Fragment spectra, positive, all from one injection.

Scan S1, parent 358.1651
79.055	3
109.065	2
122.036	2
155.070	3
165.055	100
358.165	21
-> Composition C20H24NO5+; not identified further. Energy setting: 27.5.
Annotated peaks: 165.055: C9H9O3+; 358.165: precursor

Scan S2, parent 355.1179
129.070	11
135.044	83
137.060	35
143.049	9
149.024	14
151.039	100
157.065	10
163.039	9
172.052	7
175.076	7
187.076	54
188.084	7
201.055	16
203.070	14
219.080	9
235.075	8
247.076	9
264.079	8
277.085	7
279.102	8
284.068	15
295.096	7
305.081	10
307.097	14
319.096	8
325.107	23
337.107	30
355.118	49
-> Composition C20H19O6+; not identified further. Energy setting: 27.5.
Annotated peaks: 129.070: C10H9+; 135.044: C8H7O2+; 137.060: C8H9O2+; 143.049: C10H7O+; 149.024: C8H5O3+; 151.039: C8H7O3+; 157.065: C11H9O+; 163.039: C9H7O3+; 175.076: C11H11O2+; 187.076: C12H11O2+; 201.055: C12H9O3+; 203.070: C12H11O3+; 219.080: C16H11O+; 235.075: C16H11O2+; 247.076: C17H11O2+; 279.102: C18H15O3+; 284.068: C16H12O5+•; 305.081: C19H13O4+; 307.097: C19H15O4+; 325.107: C19H17O5+; 337.107: C20H17O5+; 355.118: precursor

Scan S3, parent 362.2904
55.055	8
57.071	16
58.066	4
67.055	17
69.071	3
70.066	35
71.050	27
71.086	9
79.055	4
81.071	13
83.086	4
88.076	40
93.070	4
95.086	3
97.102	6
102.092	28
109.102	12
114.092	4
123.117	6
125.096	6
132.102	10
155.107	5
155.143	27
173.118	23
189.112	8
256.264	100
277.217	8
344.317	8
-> Composition C19H40NO5+; not identified further. Energy setting: 27.5.
Annotated peaks: 55.055: C4H7+; 57.071: C4H9+; 67.055: C5H7+; 71.050: C4H7O+; 71.086: C5H11+; 81.071: C6H9+; 83.086: C6H11+; 93.070: C7H9+; 97.102: C7H13+; 109.102: C8H13+; 123.117: C9H15+; 125.096: C8H13O+; 155.107: C9H15O2+; 155.143: C10H19O+; 173.118: C9H17O3+; 189.112: C9H17O4+; 256.264: C16H34NO+; 277.217: C18H29O2+

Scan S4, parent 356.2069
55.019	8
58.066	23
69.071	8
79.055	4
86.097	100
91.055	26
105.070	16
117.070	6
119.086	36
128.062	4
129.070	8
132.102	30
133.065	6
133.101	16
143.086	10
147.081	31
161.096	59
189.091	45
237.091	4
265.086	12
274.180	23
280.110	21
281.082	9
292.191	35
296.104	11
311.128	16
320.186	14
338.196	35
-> Composition C18H30NO6+; not identified further. Energy setting: 27.5.
Annotated peaks: 55.019: C3H3O+; 58.066: C3H8N+; 69.071: C5H9+; 86.097: C5H12N+; 91.055: C7H7+; 105.070: C8H9+; 117.070: C9H9+; 119.086: C9H11+; 129.070: C10H9+; 132.102: C6H14NO2+; 133.065: C9H9O+; 133.101: C10H13+; 143.086: C11H11+; 147.081: C10H11O+; 161.096: C11H13O+; 189.091: C12H13O2+; 274.180: C17H24NO2+; 292.191: C17H26NO3+; 320.186: C18H26NO4+; 338.196: C18H28NO5+

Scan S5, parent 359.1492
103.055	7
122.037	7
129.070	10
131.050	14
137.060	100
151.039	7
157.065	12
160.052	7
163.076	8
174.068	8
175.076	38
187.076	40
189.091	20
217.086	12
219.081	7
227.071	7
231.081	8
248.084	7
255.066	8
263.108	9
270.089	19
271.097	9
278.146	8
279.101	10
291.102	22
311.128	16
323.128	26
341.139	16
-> Level 3: C20H22O6 | [M+H]+ | pinoresinol or isomer | COc1cc(C2OCC3C(c4ccc(O)c(OC)c4)OCC23)ccc1O. Energy setting: 27.5.
Annotated peaks: 129.070: C10H9+; 137.060: C8H9O2+; 157.065: C11H9O+; 175.076: C11H11O2+; 187.076: C12H11O2+; 189.091: C12H13O2+; 217.086: C13H13O3+; 227.071: C14H11O3+; 231.081: C17H11O+; 255.066: C15H11O4+; 263.108: C18H15O2+; 270.089: C16H14O4+•; 271.097: C16H15O4+; 279.101: C18H15O3+; 291.102: C19H15O3+; 311.128: C19H19O4+; 323.128: C20H19O4+; 341.139: C20H21O5+

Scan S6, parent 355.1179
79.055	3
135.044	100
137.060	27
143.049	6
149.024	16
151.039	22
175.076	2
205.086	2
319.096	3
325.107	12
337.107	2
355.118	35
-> C20H19O6+; most likely C20H18O6 as [M+H]+. No structure assigned. Energy setting: 27.5.
Annotated peaks: 135.044: C8H7O2+; 137.060: C8H9O2+; 143.049: C10H7O+; 149.024: C8H5O3+; 151.039: C8H7O3+; 325.107: C19H17O5+; 355.118: precursor

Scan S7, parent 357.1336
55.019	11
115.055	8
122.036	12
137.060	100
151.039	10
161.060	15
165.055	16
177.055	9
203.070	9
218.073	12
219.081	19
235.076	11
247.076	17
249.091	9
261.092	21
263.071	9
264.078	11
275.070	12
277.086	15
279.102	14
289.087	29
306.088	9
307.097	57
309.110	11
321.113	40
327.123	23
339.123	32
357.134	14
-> Composition C20H21O6+; not identified further. Energy setting: 27.5.
Annotated peaks: 55.019: C3H3O+; 115.055: C9H7+; 122.036: C7H6O2+•; 137.060: C8H9O2+; 151.039: C8H7O3+; 161.060: C10H9O2+; 165.055: C9H9O3+; 177.055: C10H9O3+; 203.070: C12H11O3+; 218.073: C16H10O+•; 219.081: C16H11O+; 235.076: C16H11O2+; 247.076: C17H11O2+; 249.091: C17H13O2+; 261.092: C18H13O2+; 263.071: C17H11O3+; 264.078: C17H12O3+•; 275.070: C18H11O3+; 277.086: C18H13O3+; 279.102: C18H15O3+; 289.087: C19H13O3+; 307.097: C19H15O4+; 321.113: C20H17O4+; 327.123: C19H19O5+; 339.123: C20H19O5+; 357.134: precursor

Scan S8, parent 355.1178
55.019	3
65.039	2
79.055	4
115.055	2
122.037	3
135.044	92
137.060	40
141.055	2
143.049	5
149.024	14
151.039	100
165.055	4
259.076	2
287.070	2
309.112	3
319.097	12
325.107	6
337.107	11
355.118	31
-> Composition C20H19O6+; not identified further. Energy setting: 27.5.
Annotated peaks: 135.044: C8H7O2+; 137.060: C8H9O2+; 143.049: C10H7O+; 149.024: C8H5O3+; 151.039: C8H7O3+; 319.097: C20H15O4+; 325.107: C19H17O5+; 337.107: C20H17O5+; 355.118: precursor

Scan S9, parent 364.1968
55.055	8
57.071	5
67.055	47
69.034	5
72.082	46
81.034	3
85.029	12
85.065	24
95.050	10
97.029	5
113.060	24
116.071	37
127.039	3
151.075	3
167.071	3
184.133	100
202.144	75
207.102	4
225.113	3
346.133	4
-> C16H30NO8+; most likely C16H29NO8 as [M+H]+. No structure assigned. Energy setting: 27.5.
Annotated peaks: 55.055: C4H7+; 57.071: C4H9+; 67.055: C5H7+; 69.034: C4H5O+; 72.082: C4H10N+; 85.029: C4H5O2+; 85.065: C5H9O+; 95.050: C6H7O+; 97.029: C5H5O2+; 113.060: C6H9O2+; 116.071: C5H10NO2+; 184.133: C10H18NO2+; 202.144: C10H20NO3+

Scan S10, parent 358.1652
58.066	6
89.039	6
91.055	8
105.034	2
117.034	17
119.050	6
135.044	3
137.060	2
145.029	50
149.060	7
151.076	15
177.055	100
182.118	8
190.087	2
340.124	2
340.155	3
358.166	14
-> Composition C20H24NO5+; not identified further. Energy setting: 27.5.
Annotated peaks: 58.066: C3H8N+; 89.039: C7H5+; 91.055: C7H7+; 117.034: C8H5O+; 119.050: C8H7O+; 145.029: C9H5O2+; 149.060: C9H9O2+; 151.076: C9H11O2+; 177.055: C10H9O3+; 182.118: C10H16NO2+; 358.166: precursor

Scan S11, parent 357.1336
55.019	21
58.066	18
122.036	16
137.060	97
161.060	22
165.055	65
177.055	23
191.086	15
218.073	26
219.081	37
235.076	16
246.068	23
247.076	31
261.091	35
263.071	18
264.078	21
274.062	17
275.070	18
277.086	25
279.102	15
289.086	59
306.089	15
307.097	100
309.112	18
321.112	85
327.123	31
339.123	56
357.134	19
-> Composition C20H21O6+; not identified further. Energy setting: 27.5.
Annotated peaks: 55.019: C3H3O+; 122.036: C7H6O2+•; 137.060: C8H9O2+; 161.060: C10H9O2+; 165.055: C9H9O3+; 177.055: C10H9O3+; 191.086: C15H11+; 218.073: C16H10O+•; 219.081: C16H11O+; 235.076: C16H11O2+; 246.068: C17H10O2+•; 247.076: C17H11O2+; 261.091: C18H13O2+; 263.071: C17H11O3+; 264.078: C17H12O3+•; 275.070: C18H11O3+; 277.086: C18H13O3+; 279.102: C18H15O3+; 289.086: C19H13O3+; 306.089: C19H14O4+•; 307.097: C19H15O4+; 321.112: C20H17O4+; 327.123: C19H19O5+; 339.123: C20H19O5+; 357.134: precursor

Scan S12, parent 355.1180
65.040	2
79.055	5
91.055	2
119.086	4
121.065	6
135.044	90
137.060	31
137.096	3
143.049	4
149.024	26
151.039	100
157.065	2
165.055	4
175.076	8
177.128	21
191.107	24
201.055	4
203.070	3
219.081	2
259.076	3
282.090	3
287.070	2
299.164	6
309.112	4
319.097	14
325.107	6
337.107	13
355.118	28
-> Composition C20H19O6+; not identified further. Energy setting: 27.5.
Annotated peaks: 79.055: C6H7+; 121.065: C8H9O+; 135.044: C8H7O2+; 137.060: C8H9O2+; 143.049: C10H7O+; 149.024: C8H5O3+; 151.039: C8H7O3+; 165.055: C9H9O3+; 175.076: C11H11O2+; 191.107: C12H15O2+; 319.097: C20H15O4+; 325.107: C19H17O5+; 337.107: C20H17O5+; 355.118: precursor

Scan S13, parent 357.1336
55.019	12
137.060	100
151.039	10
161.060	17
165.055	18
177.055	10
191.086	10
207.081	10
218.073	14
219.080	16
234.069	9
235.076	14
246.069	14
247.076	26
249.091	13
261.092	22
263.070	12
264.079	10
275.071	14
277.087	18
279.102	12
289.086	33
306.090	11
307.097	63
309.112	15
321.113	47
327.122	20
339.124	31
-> Composition C20H21O6+; not identified further. Energy setting: 27.5.
Annotated peaks: 55.019: C3H3O+; 137.060: C8H9O2+; 151.039: C8H7O3+; 161.060: C10H9O2+; 165.055: C9H9O3+; 177.055: C10H9O3+; 191.086: C15H11+; 207.081: C15H11O+; 218.073: C16H10O+•; 219.080: C16H11O+; 235.076: C16H11O2+; 246.069: C17H10O2+•; 247.076: C17H11O2+; 249.091: C17H13O2+; 261.092: C18H13O2+; 263.070: C17H11O3+; 264.079: C17H12O3+•; 275.071: C18H11O3+; 277.087: C18H13O3+; 279.102: C18H15O3+; 289.086: C19H13O3+; 306.090: C19H14O4+•; 307.097: C19H15O4+; 321.113: C20H17O4+; 339.124: C20H19O5+

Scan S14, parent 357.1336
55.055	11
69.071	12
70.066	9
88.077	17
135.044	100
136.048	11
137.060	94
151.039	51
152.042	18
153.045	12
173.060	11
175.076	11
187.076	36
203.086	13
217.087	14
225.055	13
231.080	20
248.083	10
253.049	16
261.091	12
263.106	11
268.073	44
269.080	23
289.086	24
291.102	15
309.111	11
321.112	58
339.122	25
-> C20H21O6+; most likely C20H20O6 as [M+H]+. No structure assigned. Energy setting: 27.5.
Annotated peaks: 55.055: C4H7+; 69.071: C5H9+; 135.044: C8H7O2+; 137.060: C8H9O2+; 151.039: C8H7O3+; 173.060: C11H9O2+; 175.076: C11H11O2+; 187.076: C12H11O2+; 203.086: C16H11+; 217.087: C13H13O3+; 225.055: C14H9O3+; 231.080: C17H11O+; 248.083: C17H12O2+•; 261.091: C18H13O2+; 268.073: C16H12O4+•; 289.086: C19H13O3+; 291.102: C19H15O3+; 321.112: C20H17O4+
Possible structures (probability): Pluviatilol, COc1cc(C2OCC3C(c4ccc5c(c4)OCO5)OCC23)ccc1O as [M+H]+ 25%; COc1cc(C2OCC(C(O)c3ccc4c(c3)OCO4)C2CO)ccc1O as [M+H-H2O]+ 4%; something else 71%

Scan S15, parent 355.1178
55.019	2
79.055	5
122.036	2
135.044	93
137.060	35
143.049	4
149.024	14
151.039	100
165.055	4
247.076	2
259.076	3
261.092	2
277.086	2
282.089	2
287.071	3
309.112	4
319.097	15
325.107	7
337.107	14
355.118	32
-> Composition C20H19O6+; not identified further. Energy setting: 27.5.
Annotated peaks: 79.055: C6H7+; 135.044: C8H7O2+; 137.060: C8H9O2+; 143.049: C10H7O+; 149.024: C8H5O3+; 151.039: C8H7O3+; 165.055: C9H9O3+; 309.112: C19H17O4+; 319.097: C20H15O4+; 325.107: C19H17O5+; 337.107: C20H17O5+; 355.118: precursor

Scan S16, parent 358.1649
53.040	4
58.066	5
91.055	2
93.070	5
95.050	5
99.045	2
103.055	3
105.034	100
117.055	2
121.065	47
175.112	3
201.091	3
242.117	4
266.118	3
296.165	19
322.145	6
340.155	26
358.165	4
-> Composition C20H24NO5+; not identified further. Energy setting: 27.5.
Annotated peaks: 53.040: C4H5+; 58.066: C3H8N+; 93.070: C7H9+; 95.050: C6H7O+; 105.034: C7H5O+; 121.065: C8H9O+; 242.117: C15H16NO2+; 296.165: C19H22NO2+; 322.145: C20H20NO3+; 340.155: C20H22NO4+; 358.165: precursor

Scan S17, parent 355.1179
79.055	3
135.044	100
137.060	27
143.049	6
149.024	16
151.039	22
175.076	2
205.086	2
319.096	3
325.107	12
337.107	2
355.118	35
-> C20H19O6+; most likely C20H18O6 as [M+H]+. No structure assigned. Energy setting: 27.5.
Annotated peaks: 135.044: C8H7O2+; 137.060: C8H9O2+; 143.049: C10H7O+; 149.024: C8H5O3+; 151.039: C8H7O3+; 325.107: C19H17O5+; 355.118: precursor

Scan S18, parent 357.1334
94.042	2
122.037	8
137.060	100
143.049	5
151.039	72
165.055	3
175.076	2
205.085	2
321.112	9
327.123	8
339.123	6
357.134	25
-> Composition C20H21O6+; not identified further. Energy setting: 27.5.
Annotated peaks: 137.060: C8H9O2+; 143.049: C10H7O+; 151.039: C8H7O3+; 321.112: C20H17O4+; 327.123: C19H19O5+; 339.123: C20H19O5+; 357.134: precursor

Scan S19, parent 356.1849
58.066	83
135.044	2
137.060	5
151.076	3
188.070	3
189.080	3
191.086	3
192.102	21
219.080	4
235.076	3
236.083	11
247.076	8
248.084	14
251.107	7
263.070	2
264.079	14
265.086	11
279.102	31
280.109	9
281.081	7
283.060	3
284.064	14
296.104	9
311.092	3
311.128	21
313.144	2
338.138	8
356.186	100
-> Not annotated. Energy setting: 27.5.

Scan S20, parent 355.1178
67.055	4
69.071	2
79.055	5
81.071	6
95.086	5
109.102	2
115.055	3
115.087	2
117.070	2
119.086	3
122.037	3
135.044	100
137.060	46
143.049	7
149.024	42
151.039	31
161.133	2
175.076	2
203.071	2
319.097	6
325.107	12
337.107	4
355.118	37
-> C20H19O6+; most likely C20H18O6 as [M+H]+. No structure assigned. Energy setting: 27.5.
Annotated peaks: 67.055: C5H7+; 79.055: C6H7+; 81.071: C6H9+; 95.086: C7H11+; 135.044: C8H7O2+; 137.060: C8H9O2+; 143.049: C10H7O+; 149.024: C8H5O3+; 151.039: C8H7O3+; 319.097: C20H15O4+; 325.107: C19H17O5+; 337.107: C20H17O5+; 355.118: precursor

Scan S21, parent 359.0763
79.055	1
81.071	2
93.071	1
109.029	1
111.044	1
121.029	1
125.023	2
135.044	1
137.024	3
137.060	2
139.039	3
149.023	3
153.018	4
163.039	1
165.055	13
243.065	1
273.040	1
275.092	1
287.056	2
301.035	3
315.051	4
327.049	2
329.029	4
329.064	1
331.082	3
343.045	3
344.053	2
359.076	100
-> Composition C18H15O8+; not identified further. Energy setting: 27.5.
Annotated peaks: 79.055: C6H7+; 81.071: C6H9+; 93.071: C7H9+; 109.029: C6H5O2+; 111.044: C6H7O2+; 121.029: C7H5O2+; 125.023: C6H5O3+; 135.044: C8H7O2+; 137.024: C7H5O3+; 137.060: C8H9O2+; 139.039: C7H7O3+; 149.023: C8H5O3+; 153.018: C7H5O4+; 163.039: C9H7O3+; 165.055: C9H9O3+; 243.065: C14H11O4+; 273.040: C14H9O6+; 275.092: C15H15O5+; 287.056: C15H11O6+; 301.035: C15H9O7+; 315.051: C16H11O7+; 329.029: C16H9O8+; 331.082: C17H15O7+; 343.045: C17H11O8+; 344.053: C17H12O8+•; 359.076: precursor

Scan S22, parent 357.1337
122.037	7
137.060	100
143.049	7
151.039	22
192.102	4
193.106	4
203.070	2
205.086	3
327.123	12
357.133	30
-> Composition C20H21O6+; not identified further. Energy setting: 27.5.
Annotated peaks: 137.060: C8H9O2+; 143.049: C10H7O+; 151.039: C8H7O3+; 327.123: C19H19O5+; 357.133: precursor
Possible structures (probability): Pluviatilol, COc1cc(C2OCC3C(c4ccc5c(c4)OCO5)OCC23)ccc1O as [M+H]+ 30%; 6-hydroxypinoresinol, COc1cc(C2OCC3C2COC3(O)c2ccc(O)c(OC)c2)ccc1O as [M+H-H2O]+ 22%; 4alpha-hydroxypinoresinol, COc1cc(C2OC(O)C3C(c4ccc(O)c(OC)c4)OCC23)ccc1O as [M+H-H2O]+ 8%; COc1cc(C2OCC3(OC3c3ccc(O)c(OC)c3)C2CO)ccc1O as [M+H-H2O]+ 5%; something else 35%

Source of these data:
Species named by the depositors: Zanthoxylum armatum
MS platform: Q Exactive
Data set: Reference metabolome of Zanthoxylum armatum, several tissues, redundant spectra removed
